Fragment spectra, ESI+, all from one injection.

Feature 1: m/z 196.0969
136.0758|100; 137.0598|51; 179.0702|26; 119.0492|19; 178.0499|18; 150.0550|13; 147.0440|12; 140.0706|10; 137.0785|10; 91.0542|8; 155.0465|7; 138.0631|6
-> Formula C10H13NO3, ion [M+H]+. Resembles Tyrosine methyl ester (COC(=O)C(N)Cc1ccc(O)cc1) but not peak for peak; possibly an isomer. Compound class: Carboxylic acids and derivatives. Retention time: 38 s.
Peak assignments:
- 179.0702: C10H11O3+ (NH3 lost)
- 147.0440: C9H7O2+ (CH7NO lost)
- 137.0598: C8H9O2+ (C2H5NO lost)
- 136.0758: C8H10NO+ (C2H4O2 lost)
- 119.0492: C8H7O+ (C2H7NO2 lost)
- 91.0542: C7H7+

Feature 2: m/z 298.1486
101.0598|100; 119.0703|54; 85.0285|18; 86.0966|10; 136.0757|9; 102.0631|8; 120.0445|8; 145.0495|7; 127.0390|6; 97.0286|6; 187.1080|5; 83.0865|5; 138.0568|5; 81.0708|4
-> Ion C11H24NO8+, likely [M+NH4]+ of C11H20O8; structure open. Confidence 0.98. Retention time: 40 s.
Peak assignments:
- 145.0495: C6H9O4+
- 127.0390: C6H7O3+
- 119.0703: C5H11O3+
- 101.0598: C5H9O2+
- 97.0286: C5H5O2+
- 85.0285: C4H5O2+
- 83.0865: C6H11+
- 81.0708: C6H9+
Possible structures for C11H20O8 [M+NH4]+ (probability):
- COC(=O)CCCOC1OC(CO)C(O)C(O)C1O (7%)
- O=C(O)CCCCOC1OC(CO)C(O)C(O)C1O (in silico) (4%)
- something else (89%)

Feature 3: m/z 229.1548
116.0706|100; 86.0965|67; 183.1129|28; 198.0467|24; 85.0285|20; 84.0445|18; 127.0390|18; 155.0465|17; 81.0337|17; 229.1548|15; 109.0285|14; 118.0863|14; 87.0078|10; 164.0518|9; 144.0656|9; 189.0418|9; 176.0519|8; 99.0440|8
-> Ion C11H21N2O3+, likely [M+H]+ of C11H20N2O3; structure open. Class: Carboxylic acids and derivatives. Confidence 0.91. Retention time: 59 s.
Peak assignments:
- 229.1548: C11H21N2O3+ precursor
- 183.1129: C9H15N2O2+ (C2H6O lost)
- 144.0656: C6H10NO3+ (C5H11N lost)
- 127.0390: C6H7O3+
- 118.0863: C5H12NO2+
- 116.0706: C5H10NO2+
- 109.0285: C6H5O2+
- 99.0440: C5H7O2+
- 87.0078: C3H3O3+
- 86.0965: C5H12N+
- 85.0285: C4H5O2+
- 84.0445: C4H6NO+
- 81.0337: C5H5O+
Possible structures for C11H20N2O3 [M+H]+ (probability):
- H-Ile-Pro-OH, CCC(C)C(N)C(=O)N1CCCC1C(=O)O (7%)
- Leucylproline, CC(C)CC(N)C(=O)N1CCCC1C(=O)O (6%)
- something else (87%)

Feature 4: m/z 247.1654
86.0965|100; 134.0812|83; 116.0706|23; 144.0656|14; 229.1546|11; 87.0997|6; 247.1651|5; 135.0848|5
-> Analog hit: Leu-Glu | CC(C)CC(N)C(=O)NC(CCC(=O)O)C(=O)O | [M+H]+ | delta -13.9793 | +H2 -O. Likely C11H22N2O4, observed as [M+H]+. The link is tentative. Retention time: 57 s.
Peak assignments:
- 247.1651: C11H23N2O4+ precursor
- 229.1546: C11H21N2O3+ (H2O lost)
- 134.0812: C5H12NO3+
- 116.0706: C5H10NO2+
- 86.0965: C5H12N+

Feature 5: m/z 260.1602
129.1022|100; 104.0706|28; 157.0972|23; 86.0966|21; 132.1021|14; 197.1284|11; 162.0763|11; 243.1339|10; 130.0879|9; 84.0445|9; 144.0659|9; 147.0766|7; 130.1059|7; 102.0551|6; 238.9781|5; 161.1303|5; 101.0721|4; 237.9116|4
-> Ion C11H22N3O4+, likely [M+H]+ of C11H21N3O4; structure open. Confidence 0.99. Retention time: 46 s.
Peak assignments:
- 243.1339: C11H19N2O4+ (NH3 lost)
- 197.1284: C10H17N2O2+ (CH5NO2 lost)
- 162.0763: C6H12NO4+ (C5H10N2 lost)
- 157.0972: C7H13N2O2+
- 147.0766: C5H11N2O3+
- 144.0659: C6H10NO3+
- 132.1021: C6H14NO2+
- 129.1022: C6H13N2O+
- 104.0706: C4H10NO2+
- 102.0551: C4H8NO2+
- 101.0721: C4H9N2O+
- 86.0966: C5H12N+
- 84.0445: C4H6NO+

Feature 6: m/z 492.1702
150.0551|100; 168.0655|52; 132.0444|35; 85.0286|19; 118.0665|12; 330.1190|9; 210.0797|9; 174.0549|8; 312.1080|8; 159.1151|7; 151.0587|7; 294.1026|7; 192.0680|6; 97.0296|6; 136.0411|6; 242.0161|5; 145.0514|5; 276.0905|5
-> Ion C20H30NO13+, likely [M+H]+ of C20H29NO13; structure open. Confidence 0.94. Retention time: 42 s.
Peak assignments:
- 330.1190: C14H20NO8+
- 312.1080: C14H18NO7+
- 174.0549: C10H8NO2+
- 168.0655: C8H10NO3+
- 150.0551: C8H8NO2+
- 132.0444: C8H6NO+
- 97.0296: C5H5O2+
- 85.0286: C4H5O2+

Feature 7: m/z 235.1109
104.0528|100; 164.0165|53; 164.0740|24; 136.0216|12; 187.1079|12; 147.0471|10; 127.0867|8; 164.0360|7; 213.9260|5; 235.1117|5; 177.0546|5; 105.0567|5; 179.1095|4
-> Ion C9H19N2O3S+, likely [M+H]+ of C9H18N2O3S; structure open. Class: Carboxylic acids and derivatives. Confidence 0.99. Retention time: 51 s.
Peak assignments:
- 235.1117: C9H19N2O3S+ precursor
- 187.1079: C8H15N2O3+ (CH4S lost)
- 179.1095: C8H19O2S+ (CN2O lost)
- 164.0740: C6H14NO2S+ (C3H5NO lost)
- 147.0471: C6H11O2S+ (C3H8N2O lost)
- 136.0216: C7H6NS+ (C2H13NO3 lost)
- 127.0867: C6H11N2O+
- 104.0528: C4H10NS+

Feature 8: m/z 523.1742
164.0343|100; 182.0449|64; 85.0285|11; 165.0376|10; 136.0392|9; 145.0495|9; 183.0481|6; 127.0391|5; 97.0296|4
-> [M+NH4]+ of C20H27NO14: DIBOA + O-Hex-Hex, O=C1C(OC2OC(CO)C(OC3OC(CO)C(O)C(O)C3O)C(O)C2O)Oc2ccccc2N1O, or an isomer much like it. Class: Benzoxazines. Confidence 0.90. Retention time: 51 s.
Peak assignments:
- 182.0449: C8H8NO4+
- 164.0343: C8H6NO3+
- 145.0495: C6H9O4+
- 136.0392: C7H6NO2+
- 127.0391: C6H7O3+
- 97.0296: C5H5O2+
- 85.0285: C4H5O2+
Possible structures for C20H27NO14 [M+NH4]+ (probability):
- DIBOA + O-Hex-Hex, O=C1C(OC2OC(CO)C(OC3OC(CO)C(O)C(O)C3O)C(O)C2O)Oc2ccccc2N1O (37%)
- O=C1C(OC2OC(COC3OC(CO)C(O)C(O)C3O)C(O)C(O)C2O)Oc2ccccc2N1O (in silico) (3%)
- something else (60%)

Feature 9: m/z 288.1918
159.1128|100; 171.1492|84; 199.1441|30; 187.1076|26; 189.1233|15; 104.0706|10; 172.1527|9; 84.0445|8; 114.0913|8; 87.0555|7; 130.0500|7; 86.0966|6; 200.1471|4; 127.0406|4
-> Ion C13H26N3O4+, likely [M+H]+ of C13H25N3O4; structure open. Confidence 0.98. Retention time: 46 s.
Peak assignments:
- 199.1441: C10H19N2O2+ (C3H7NO2 lost)
- 189.1233: C8H17N2O3+ (C5H9NO lost)
- 187.1076: C8H15N2O3+
- 171.1492: C9H19N2O+
- 159.1128: C7H15N2O2+
- 130.0500: C5H8NO3+
- 114.0913: C6H12NO+
- 104.0706: C4H10NO2+
- 87.0555: C3H7N2O+
- 86.0966: C5H12N+
- 84.0445: C4H6NO+

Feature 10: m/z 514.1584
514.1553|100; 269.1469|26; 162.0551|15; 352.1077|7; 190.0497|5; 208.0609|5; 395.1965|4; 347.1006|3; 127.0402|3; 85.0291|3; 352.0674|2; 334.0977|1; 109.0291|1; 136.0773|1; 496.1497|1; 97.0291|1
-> Best formula C18H26F3N5O7S as [M+H]+; not identified further. Retention time: 56 s.
Peak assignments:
- 514.1553: C18H27F3N5O7S+ precursor
- 496.1497: C18H25F3N5O6S+ (H2O lost)
- 395.1965: C15H27F2N5O5+•
- 136.0773: C5H11FNO2+
- 127.0402: C3H8FO4+
- 85.0291: C4H5O2+

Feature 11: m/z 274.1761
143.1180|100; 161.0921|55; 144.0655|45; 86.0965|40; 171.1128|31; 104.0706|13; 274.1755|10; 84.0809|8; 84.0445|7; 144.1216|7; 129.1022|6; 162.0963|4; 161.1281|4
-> Ion C12H24N3O4+, likely [M+H]+ of C12H23N3O4; structure open. Confidence 0.97. Retention time: 48 s.
Peak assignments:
- 274.1755: C12H24N3O4+ precursor
- 171.1128: C8H15N2O2+
- 161.1281: C7H17N2O2+
- 161.0921: C6H13N2O3+
- 144.0655: C6H10NO3+
- 143.1180: C7H15N2O+
- 129.1022: C6H13N2O+
- 104.0706: C4H10NO2+
- 86.0965: C5H12N+
- 84.0809: C5H10N+
- 84.0445: C4H6NO+

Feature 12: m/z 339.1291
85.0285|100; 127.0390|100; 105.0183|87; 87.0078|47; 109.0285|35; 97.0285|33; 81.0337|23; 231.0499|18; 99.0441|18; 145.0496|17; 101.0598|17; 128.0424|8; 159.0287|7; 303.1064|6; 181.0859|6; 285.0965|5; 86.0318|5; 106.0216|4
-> Ion C13H23O10+, likely [M+H]+ of C13H22O10; structure open. Confidence 0.99. Retention time: 38 s.
Peak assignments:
- 303.1064: C13H19O8+ (2 H2O lost)
- 285.0965: C13H17O7+ (3 H2O lost)
- 181.0859: C10H13O3+
- 159.0287: C6H7O5+
- 145.0496: C6H9O4+
- 127.0390: C6H7O3+
- 109.0285: C6H5O2+
- 105.0183: C3H5O4+
- 101.0598: C5H9O2+
- 99.0441: C5H7O2+
- 97.0285: C5H5O2+
- 87.0078: C3H3O3+
- 85.0285: C4H5O2+
- 81.0337: C5H5O+

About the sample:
Sample origin: Zea mays with Bacillus subtilis
Mass spectrometer: Q-Exactive
Study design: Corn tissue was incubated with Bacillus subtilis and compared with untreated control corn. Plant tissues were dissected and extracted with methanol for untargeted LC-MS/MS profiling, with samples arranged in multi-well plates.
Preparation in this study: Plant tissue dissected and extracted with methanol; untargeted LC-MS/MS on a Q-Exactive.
Material: corn plant tissue
Extract: methanol
Treatment: Bacillus subtilis inoculation
Data set: Corn-Bacillus Interaction V
